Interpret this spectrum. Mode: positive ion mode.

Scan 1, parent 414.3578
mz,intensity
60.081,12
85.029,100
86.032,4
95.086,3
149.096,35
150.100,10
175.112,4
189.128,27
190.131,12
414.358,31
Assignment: acylcarnitine; CAR 17:0; C24H47NO4; [M+H]+. Elutes at 337 s.
Annotated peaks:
- 414.358 = C24H48NO4+ (precursor)
- 189.128 = C13H17O+
- 149.096 = C10H13O+
- 85.029 = C4H5O2+
- 60.081 = C3H10N+

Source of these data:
Sample origin: Mus musculus
Instrument: Q Exactive
Material: feces
Title: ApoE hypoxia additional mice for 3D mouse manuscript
Keywords: bile acids, murine
MassIVE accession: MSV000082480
